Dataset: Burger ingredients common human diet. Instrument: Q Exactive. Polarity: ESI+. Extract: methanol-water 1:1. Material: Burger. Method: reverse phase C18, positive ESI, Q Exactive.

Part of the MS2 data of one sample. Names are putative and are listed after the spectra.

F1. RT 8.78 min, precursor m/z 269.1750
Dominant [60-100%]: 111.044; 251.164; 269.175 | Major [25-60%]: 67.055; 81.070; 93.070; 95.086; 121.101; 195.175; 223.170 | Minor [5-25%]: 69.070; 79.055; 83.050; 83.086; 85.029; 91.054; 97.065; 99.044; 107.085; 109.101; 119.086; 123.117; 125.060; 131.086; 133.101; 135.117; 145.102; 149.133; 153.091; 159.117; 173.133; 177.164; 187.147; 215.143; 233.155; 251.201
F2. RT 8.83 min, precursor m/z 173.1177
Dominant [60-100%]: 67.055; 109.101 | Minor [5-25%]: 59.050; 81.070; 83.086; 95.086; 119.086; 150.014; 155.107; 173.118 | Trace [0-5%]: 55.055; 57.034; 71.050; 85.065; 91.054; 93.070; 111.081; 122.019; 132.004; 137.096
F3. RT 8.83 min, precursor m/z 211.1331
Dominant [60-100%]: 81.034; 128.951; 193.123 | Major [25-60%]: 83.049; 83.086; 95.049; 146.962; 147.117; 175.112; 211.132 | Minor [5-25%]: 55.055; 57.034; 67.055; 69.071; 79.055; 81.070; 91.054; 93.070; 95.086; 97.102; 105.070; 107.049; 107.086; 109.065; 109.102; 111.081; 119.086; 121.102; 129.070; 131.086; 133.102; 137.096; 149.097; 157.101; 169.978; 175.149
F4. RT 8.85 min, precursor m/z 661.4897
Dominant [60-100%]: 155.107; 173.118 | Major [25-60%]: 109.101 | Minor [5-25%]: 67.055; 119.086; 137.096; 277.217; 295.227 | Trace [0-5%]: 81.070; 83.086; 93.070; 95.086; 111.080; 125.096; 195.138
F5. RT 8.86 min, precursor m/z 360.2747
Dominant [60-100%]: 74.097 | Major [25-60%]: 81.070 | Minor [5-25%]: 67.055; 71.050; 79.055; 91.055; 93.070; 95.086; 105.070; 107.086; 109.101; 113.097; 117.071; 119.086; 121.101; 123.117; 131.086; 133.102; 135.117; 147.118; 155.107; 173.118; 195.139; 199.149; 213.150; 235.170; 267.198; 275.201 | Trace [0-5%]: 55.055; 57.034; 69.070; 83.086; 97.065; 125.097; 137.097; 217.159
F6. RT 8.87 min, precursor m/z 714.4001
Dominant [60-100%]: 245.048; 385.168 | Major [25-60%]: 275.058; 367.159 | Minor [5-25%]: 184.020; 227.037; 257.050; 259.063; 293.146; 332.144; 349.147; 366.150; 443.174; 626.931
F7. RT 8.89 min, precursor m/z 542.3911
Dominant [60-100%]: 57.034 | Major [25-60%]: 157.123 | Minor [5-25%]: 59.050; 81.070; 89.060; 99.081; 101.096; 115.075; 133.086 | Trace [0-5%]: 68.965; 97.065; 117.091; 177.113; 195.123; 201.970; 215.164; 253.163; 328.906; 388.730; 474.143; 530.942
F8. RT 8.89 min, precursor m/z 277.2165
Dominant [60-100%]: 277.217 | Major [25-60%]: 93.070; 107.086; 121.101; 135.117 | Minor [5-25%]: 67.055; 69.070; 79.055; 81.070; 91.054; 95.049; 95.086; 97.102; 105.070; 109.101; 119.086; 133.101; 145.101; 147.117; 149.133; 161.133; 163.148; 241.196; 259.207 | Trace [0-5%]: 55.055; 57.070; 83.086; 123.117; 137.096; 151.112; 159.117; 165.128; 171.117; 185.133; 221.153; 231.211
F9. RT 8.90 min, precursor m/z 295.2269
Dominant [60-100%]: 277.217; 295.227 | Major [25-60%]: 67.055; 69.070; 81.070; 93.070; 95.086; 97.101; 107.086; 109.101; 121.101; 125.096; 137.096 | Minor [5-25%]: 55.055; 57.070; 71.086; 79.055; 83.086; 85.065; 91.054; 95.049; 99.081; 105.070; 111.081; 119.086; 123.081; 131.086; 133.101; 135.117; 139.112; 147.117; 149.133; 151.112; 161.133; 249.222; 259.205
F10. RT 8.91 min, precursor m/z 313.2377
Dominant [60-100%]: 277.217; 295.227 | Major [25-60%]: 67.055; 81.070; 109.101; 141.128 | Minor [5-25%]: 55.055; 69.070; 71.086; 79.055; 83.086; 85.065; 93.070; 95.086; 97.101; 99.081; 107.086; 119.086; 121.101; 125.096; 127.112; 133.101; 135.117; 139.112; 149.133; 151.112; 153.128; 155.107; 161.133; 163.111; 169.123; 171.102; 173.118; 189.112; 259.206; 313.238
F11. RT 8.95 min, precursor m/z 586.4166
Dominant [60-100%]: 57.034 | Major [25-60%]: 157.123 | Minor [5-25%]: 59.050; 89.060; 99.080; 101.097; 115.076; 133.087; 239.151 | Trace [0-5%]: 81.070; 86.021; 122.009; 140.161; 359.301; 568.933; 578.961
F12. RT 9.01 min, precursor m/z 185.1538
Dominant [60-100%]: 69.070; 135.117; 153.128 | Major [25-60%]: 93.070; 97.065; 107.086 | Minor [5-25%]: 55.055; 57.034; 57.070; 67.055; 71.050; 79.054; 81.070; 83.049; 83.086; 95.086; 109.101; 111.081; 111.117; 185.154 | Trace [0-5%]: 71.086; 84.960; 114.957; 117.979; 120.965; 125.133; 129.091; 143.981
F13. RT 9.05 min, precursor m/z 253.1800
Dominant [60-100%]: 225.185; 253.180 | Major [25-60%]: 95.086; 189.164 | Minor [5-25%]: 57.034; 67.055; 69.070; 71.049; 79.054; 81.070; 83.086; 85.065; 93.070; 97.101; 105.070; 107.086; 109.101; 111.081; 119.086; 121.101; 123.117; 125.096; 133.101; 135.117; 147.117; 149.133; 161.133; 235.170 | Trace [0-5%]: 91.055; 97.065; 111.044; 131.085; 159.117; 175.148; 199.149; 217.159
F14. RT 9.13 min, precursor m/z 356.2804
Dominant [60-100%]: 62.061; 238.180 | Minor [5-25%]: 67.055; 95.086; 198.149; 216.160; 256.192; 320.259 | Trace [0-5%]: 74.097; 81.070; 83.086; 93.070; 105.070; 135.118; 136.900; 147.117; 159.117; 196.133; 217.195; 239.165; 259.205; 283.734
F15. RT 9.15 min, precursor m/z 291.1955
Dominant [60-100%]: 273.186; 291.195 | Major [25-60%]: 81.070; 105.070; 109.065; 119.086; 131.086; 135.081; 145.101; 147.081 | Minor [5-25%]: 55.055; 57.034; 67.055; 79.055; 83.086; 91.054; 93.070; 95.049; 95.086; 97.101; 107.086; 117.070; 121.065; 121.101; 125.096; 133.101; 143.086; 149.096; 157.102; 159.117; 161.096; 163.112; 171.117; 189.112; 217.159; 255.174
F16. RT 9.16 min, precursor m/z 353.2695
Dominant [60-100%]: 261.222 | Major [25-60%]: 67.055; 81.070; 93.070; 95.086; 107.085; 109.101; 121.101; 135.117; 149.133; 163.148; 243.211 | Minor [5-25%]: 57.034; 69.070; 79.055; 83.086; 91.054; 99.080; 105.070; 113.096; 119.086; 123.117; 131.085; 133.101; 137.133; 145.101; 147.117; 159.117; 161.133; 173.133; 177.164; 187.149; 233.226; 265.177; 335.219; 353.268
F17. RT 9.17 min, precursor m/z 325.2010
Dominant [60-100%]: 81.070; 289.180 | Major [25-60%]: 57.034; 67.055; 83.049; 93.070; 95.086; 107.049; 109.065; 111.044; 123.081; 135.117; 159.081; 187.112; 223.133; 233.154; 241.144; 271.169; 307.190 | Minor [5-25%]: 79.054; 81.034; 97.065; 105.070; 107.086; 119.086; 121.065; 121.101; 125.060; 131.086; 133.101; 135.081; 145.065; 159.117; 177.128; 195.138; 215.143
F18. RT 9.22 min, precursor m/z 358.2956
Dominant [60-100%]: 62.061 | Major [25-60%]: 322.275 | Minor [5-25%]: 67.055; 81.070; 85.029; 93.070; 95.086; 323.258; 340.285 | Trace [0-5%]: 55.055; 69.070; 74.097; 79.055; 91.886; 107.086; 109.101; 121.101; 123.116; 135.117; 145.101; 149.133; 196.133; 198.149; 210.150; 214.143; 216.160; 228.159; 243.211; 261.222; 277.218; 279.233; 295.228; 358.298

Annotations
F1 (269.1750): The ion is C15H25O4+.
Peak assignments: 67.055 C5H7+; 69.070 C5H9+; 79.055 C6H7+; 81.070 C6H9+; 83.050 C5H7O+; 83.086 C6H11+; 85.029 C4H5O2+; 91.054 C7H7+; 93.070 C7H9+; 95.086 C7H11+; 97.065 C6H9O+; 99.044 C5H7O2+; 107.085 C8H11+; 109.101 C8H13+; 111.044 C6H7O2+; 119.086 C9H11+; 121.101 C9H13+; 123.117 C9H15+; 125.060 C7H9O2+; 131.086 C10H11+; 133.101 C10H13+; 135.117 C10H15+; 145.102 C11H13+; 149.133 C11H17+; 153.091 C9H13O2+; 159.117 C12H15+; 173.133 C13H17+ (C2H8O4 lost); 177.164 C13H21+ (C2H4O4 lost); 187.147 C14H19+ (CH6O4 lost); 195.175 C13H23O+ (C2H2O3 lost); 215.143 C15H19O+ (3 H2O lost); 223.170 C14H23O2+ (CH2O2 lost); 233.155 C15H21O2+ (2 H2O lost); 251.164 C15H23O3+ (H2O lost); 269.175 C15H25O4+ precursor
F2 (173.1177): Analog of FA 9:2; mass difference +18.0106, +H2O. That gives C9H17O3+. Reads as water added: a hydrated form, or a less dehydrated ion of the same compound. Treat the relationship as a lead only. May be an in-source fragment of F4.
Peak assignments: 55.055 C4H7+; 57.034 C3H5O+; 59.050 C3H7O+; 67.055 C5H7+; 71.050 C4H7O+; 81.070 C6H9+ (C3H8O3 lost); 83.086 C6H11+ (C3H6O3 lost); 85.065 C5H9O+ (C4H8O2 lost); 91.054 C7H7+ (C2H10O3 lost); 93.070 C7H9+ (C2H8O3 lost); 95.086 C7H11+ (C2H6O3 lost); 109.101 C8H13+ (CH2O2 + H2O lost); 111.081 C7H11O+ (C2H6O2 lost); 119.086 C9H11+ (3 H2O lost); 137.096 C9H13O+ (2 H2O lost); 155.107 C9H15O2+ (H2O lost); 173.118 C9H17O3+ precursor
F3 (211.1331): Likely formula C12H18O3 ([M+H]+, ion C12H19O3+).
Peak assignments: 55.055 C4H7+; 57.034 C3H5O+; 67.055 C5H7+; 69.071 C5H9+; 79.055 C6H7+; 81.034 C5H5O+; 81.070 C6H9+; 83.049 C5H7O+; 83.086 C6H11+; 91.054 C7H7+; 93.070 C7H9+; 95.049 C6H7O+; 95.086 C7H11+; 97.102 C7H13+; 105.070 C8H9+; 107.049 C7H7O+; 107.086 C8H11+; 109.065 C7H9O+; 109.102 C8H13+; 111.081 C7H11O+; 119.086 C9H11+ (C3H8O3 lost); 121.102 C9H13+ (C3H6O3 lost); 129.070 C10H9+ (C2H10O3 lost); 131.086 C10H11+ (C2H8O3 lost); 133.102 C10H13+ (C2H6O3 lost); 137.096 C9H13O+ (C3H6O2 lost); 147.117 C11H15+ (CH2O2 + H2O lost); 149.097 C10H13O+ (C2H6O2 lost); 157.101 C12H13+ (3 H2O lost); 175.112 C12H15O+ (2 H2O lost); 193.123 C12H17O2+ (H2O lost); 211.132 C12H19O3+ precursor
Ranked candidates for C12H18O3 [M+H]+: 2-furan-octanoic acid, O=C(O)CCCCCCCc1ccco1: 0.38; something else: 0.62
F4 (661.4897): The ion is C36H69O10+.
Peak assignments: 67.055 C5H7+; 81.070 C6H9+; 109.101 C8H13+; 119.086 C9H11+; 137.096 C9H13O+; 155.107 C9H15O2+; 173.118 C9H17O3+; 277.217 C18H29O2+; 295.227 C18H31O3+
F5 (360.2747): The ion is C19H38NO5+.
Peak assignments: 55.055 C4H7+; 57.034 C3H5O+; 67.055 C5H7+; 69.070 C5H9+; 71.050 C4H7O+; 79.055 C6H7+; 81.070 C6H9+; 83.086 C6H11+; 91.055 C7H7+; 93.070 C7H9+; 95.086 C7H11+; 97.065 C6H9O+; 105.070 C8H9+; 107.086 C8H11+; 109.101 C8H13+; 113.097 C7H13O+; 117.071 C9H9+; 119.086 C9H11+; 121.101 C9H13+; 123.117 C9H15+; 131.086 C10H11+; 133.102 C10H13+; 135.117 C10H15+; 137.097 C9H13O+; 147.118 C11H15+; 155.107 C9H15O2+; 173.118 C9H17O3+; 195.139 C12H19O2+; 275.201 C18H27O2+ (CH11NO3 lost)
F6 (714.4001): No annotation.
F7 (542.3911): Likely formula C26H52O10 ([M+NH4]+, ion C26H56NO10+). Likely class: Organooxygen compounds.
Peak assignments: 57.034 C3H5O+; 59.050 C3H7O+; 81.070 C6H9+; 89.060 C4H9O2+; 99.081 C6H11O+; 101.096 C6H13O+; 115.075 C6H11O2+; 117.091 C6H13O2+; 133.086 C6H13O3+; 157.123 C9H17O2+
Ranked candidates for C26H52O10 [M+NH4]+: C=CCOCC(C)OCC(C)OCC(C)OCC(C)OCC(C)OCCOCCOCCOCCO (in silico): 0.16; C=CCOC(C)COC(C)COC(C)COC(C)COC(C)COCCOCCOCCOCCO (in silico): 0.03; something else: 0.81
F8 (277.2165): The ion is C18H29O2+. Possibly an in-source product of F9.
Peak assignments: 55.055 C4H7+; 57.070 C4H9+; 67.055 C5H7+; 69.070 C5H9+; 79.055 C6H7+; 81.070 C6H9+; 83.086 C6H11+; 91.054 C7H7+; 93.070 C7H9+; 95.049 C6H7O+; 95.086 C7H11+; 97.102 C7H13+; 105.070 C8H9+; 107.086 C8H11+; 109.101 C8H13+; 119.086 C9H11+; 121.101 C9H13+; 123.117 C9H15+; 133.101 C10H13+; 135.117 C10H15+; 137.096 C9H13O+; 145.101 C11H13+; 147.117 C11H15+; 149.133 C11H17+; 151.112 C10H15O+; 159.117 C12H15+; 161.133 C12H17+; 163.148 C12H19+; 165.128 C11H17O+; 231.211 C17H27+ (CH2O2 lost); 241.196 C18H25+ (2 H2O lost); 259.207 C18H27O+ (H2O lost); 277.217 C18H29O2+ precursor
F9 (295.2269): The ion is C18H31O3+.
Peak assignments: 55.055 C4H7+; 57.070 C4H9+; 67.055 C5H7+; 69.070 C5H9+; 71.086 C5H11+; 79.055 C6H7+; 81.070 C6H9+; 83.086 C6H11+; 85.065 C5H9O+; 91.054 C7H7+; 93.070 C7H9+; 95.049 C6H7O+; 95.086 C7H11+; 97.101 C7H13+; 99.081 C6H11O+; 105.070 C8H9+; 107.086 C8H11+; 109.101 C8H13+; 111.081 C7H11O+; 119.086 C9H11+; 121.101 C9H13+; 123.081 C8H11O+; 125.096 C8H13O+; 131.086 C10H11+; 133.101 C10H13+; 135.117 C10H15+; 137.096 C9H13O+; 139.112 C9H15O+; 147.117 C11H15+; 149.133 C11H17+; 151.112 C10H15O+; 161.133 C12H17+; 249.222 C17H29O+ (CH2O2 lost); 259.205 C18H27O+ (2 H2O lost); 277.217 C18H29O2+ (H2O lost); 295.227 C18H31O3+ precursor
F10 (313.2377): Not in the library, but it fragments like FA 18:2;O offset by +15.9949 = +O. That gives C18H32O4 ([M+H]+). The link is tentative.
Peak assignments: 55.055 C4H7+; 67.055 C5H7+; 69.070 C5H9+; 71.086 C5H11+; 79.055 C6H7+; 81.070 C6H9+; 83.086 C6H11+; 85.065 C5H9O+; 93.070 C7H9+; 95.086 C7H11+; 97.101 C7H13+; 99.081 C6H11O+; 107.086 C8H11+; 109.101 C8H13+; 119.086 C9H11+; 121.101 C9H13+; 125.096 C8H13O+; 127.112 C8H15O+; 133.101 C10H13+; 135.117 C10H15+; 139.112 C9H15O+; 149.133 C11H17+; 151.112 C10H15O+; 153.128 C10H17O+; 155.107 C9H15O2+; 161.133 C12H17+; 163.111 C11H15O+; 169.123 C10H17O2+; 189.112 C9H17O4+; 259.206 C18H27O+ (3 H2O lost); 277.217 C18H29O2+ (2 H2O lost); 295.227 C18H31O3+ (H2O lost); 313.238 C18H33O4+ precursor
F11 (586.4166): Likely formula C28H56O11 ([M+NH4]+, ion C28H60NO11+). Likely class: Organooxygen compounds.
Peak assignments: 57.034 C3H5O+; 59.050 C3H7O+; 81.070 C6H9+; 89.060 C4H9O2+; 99.080 C6H11O+; 101.097 C6H13O+; 115.076 C6H11O2+; 133.087 C6H13O3+; 157.123 C9H17O2+
Ranked candidates for C28H56O11 [M+NH4]+: C=CCOCC(C)OCC(C)OCC(C)OCC(C)OCC(C)OCCOCCOCCOCCOCCO (in silico): 0.16; something else: 0.84
F12 (185.1538): The ion is C11H21O2+.
Peak assignments: 55.055 C4H7+; 57.034 C3H5O+; 57.070 C4H9+; 67.055 C5H7+; 69.070 C5H9+; 71.050 C4H7O+; 79.054 C6H7+; 81.070 C6H9+; 83.049 C5H7O+; 83.086 C6H11+; 93.070 C7H9+ (C4H12O2 lost); 95.086 C7H11+ (C4H10O2 lost); 97.065 C6H9O+ (C5H12O lost); 107.086 C8H11+ (C3H10O2 lost); 109.101 C8H13+ (C3H8O2 lost); 111.081 C7H11O+ (C4H10O lost); 111.117 C8H15+ (C3H6O2 lost); 135.117 C10H15+ (CH6O2 lost); 153.128 C10H17O+ (CH4O lost); 185.154 C11H21O2+ precursor
F13 (253.1800): The ion is C15H25O3+.
Peak assignments: 57.034 C3H5O+; 67.055 C5H7+; 69.070 C5H9+; 71.049 C4H7O+; 79.054 C6H7+; 81.070 C6H9+; 83.086 C6H11+; 85.065 C5H9O+; 91.055 C7H7+; 93.070 C7H9+; 95.086 C7H11+; 97.065 C6H9O+; 97.101 C7H13+; 105.070 C8H9+; 107.086 C8H11+; 109.101 C8H13+; 111.044 C6H7O2+; 111.081 C7H11O+; 119.086 C9H11+; 121.101 C9H13+; 123.117 C9H15+; 125.096 C8H13O+; 131.085 C10H11+; 133.101 C10H13+; 135.117 C10H15+; 147.117 C11H15+; 149.133 C11H17+; 159.117 C12H15+ (C3H10O3 lost); 161.133 C12H17+ (C3H8O3 lost); 175.148 C13H19+ (C2H6O3 lost); 189.164 C14H21+ (CH2O2 + H2O lost); 199.149 C15H19+ (3 H2O lost); 217.159 C15H21O+ (2 H2O lost); 225.185 C14H25O2+ (CO lost); 235.170 C15H23O2+ (H2O lost); 253.180 C15H25O3+ precursor
F14 (356.2804): The ion is C20H38NO4+. Likely class: Organonitrogen compounds.
Peak assignments: 62.061 C2H8NO+; 67.055 C5H7+; 81.070 C6H9+; 93.070 C7H9+; 95.086 C7H11+; 159.117 C12H15+; 198.149 C11H20NO2+; 216.160 C11H22NO3+; 238.180 C14H24NO2+; 320.259 C20H34NO2+ (2 H2O lost)
F15 (291.1955): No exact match. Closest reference: FA 18:2;O3 ([M+H-2H2O]+ 293.2111), shifted by -2.0157 (-H2). That gives C18H27O3+. Treat the relationship as a lead only.
Peak assignments: 55.055 C4H7+; 67.055 C5H7+; 79.055 C6H7+; 81.070 C6H9+; 83.086 C6H11+; 91.054 C7H7+; 93.070 C7H9+; 95.049 C6H7O+; 95.086 C7H11+; 97.101 C7H13+; 105.070 C8H9+; 107.086 C8H11+; 109.065 C7H9O+; 117.070 C9H9+; 119.086 C9H11+; 121.065 C8H9O+; 121.101 C9H13+; 125.096 C8H13O+; 131.086 C10H11+; 133.101 C10H13+; 135.081 C9H11O+; 143.086 C11H11+; 145.101 C11H13+; 147.081 C10H11O+; 149.096 C10H13O+; 157.102 C12H13+; 159.117 C12H15+; 161.096 C11H13O+; 163.112 C11H15O+; 171.117 C13H15+; 255.174 C18H23O+ (2 H2O lost); 273.186 C18H25O2+ (H2O lost); 291.195 C18H27O3+ precursor
F16 (353.2695): The ion is C21H37O4+.
Peak assignments: 57.034 C3H5O+; 67.055 C5H7+; 69.070 C5H9+; 79.055 C6H7+; 81.070 C6H9+; 83.086 C6H11+; 91.054 C7H7+; 93.070 C7H9+; 95.086 C7H11+; 99.080 C6H11O+; 105.070 C8H9+; 107.085 C8H11+; 109.101 C8H13+; 113.096 C7H13O+; 119.086 C9H11+; 121.101 C9H13+; 123.117 C9H15+; 131.085 C10H11+; 133.101 C10H13+; 135.117 C10H15+; 137.133 C10H17+; 145.101 C11H13+; 147.117 C11H15+; 149.133 C11H17+; 159.117 C12H15+; 161.133 C12H17+; 163.148 C12H19+; 173.133 C13H17+; 177.164 C13H21+; 187.149 C14H19+; 233.226 C17H29+; 243.211 C18H27+; 261.222 C18H29O+ (C3H8O3 lost); 353.268 C21H37O4+ precursor
F17 (325.2010): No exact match. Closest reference: FA 18:2;O3 ([M+H-H2O]+ 311.2217), shifted by +13.9793 (+O -H2). Ion formula C18H29O5+. The formula is firmer than the structure.
Peak assignments: 67.055 C5H7+; 79.054 C6H7+; 81.034 C5H5O+; 81.070 C6H9+; 83.049 C5H7O+; 93.070 C7H9+; 95.086 C7H11+; 97.065 C6H9O+; 105.070 C8H9+; 107.049 C7H7O+; 107.086 C8H11+; 109.065 C7H9O+; 111.044 C6H7O2+; 119.086 C9H11+; 121.065 C8H9O+; 121.101 C9H13+; 123.081 C8H11O+; 125.060 C7H9O2+; 131.086 C10H11+; 133.101 C10H13+; 135.081 C9H11O+; 135.117 C10H15+; 145.065 C10H9O+; 159.081 C11H11O+; 159.117 C12H15+; 177.128 C12H17O+; 195.138 C12H19O2+; 271.169 C18H23O2+ (3 H2O lost); 289.180 C18H25O3+ (2 H2O lost); 307.190 C18H27O4+ (H2O lost)
F18 (358.2956): The ion is C20H40NO4+. Likely class: Organonitrogen compounds.
Peak assignments: 62.061 C2H8NO+; 67.055 C5H7+; 69.070 C5H9+; 81.070 C6H9+; 85.029 C4H5O2+; 93.070 C7H9+; 95.086 C7H11+; 109.101 C8H13+; 121.101 C9H13+; 196.133 C11H18NO2+; 277.218 C18H29O2+ (C2H11NO2 lost); 322.275 C20H36NO2+ (2 H2O lost); 323.258 C20H35O3+ (H2O + NH3 lost); 340.285 C20H38NO3+ (H2O lost); 358.298 C20H40NO4+ precursor
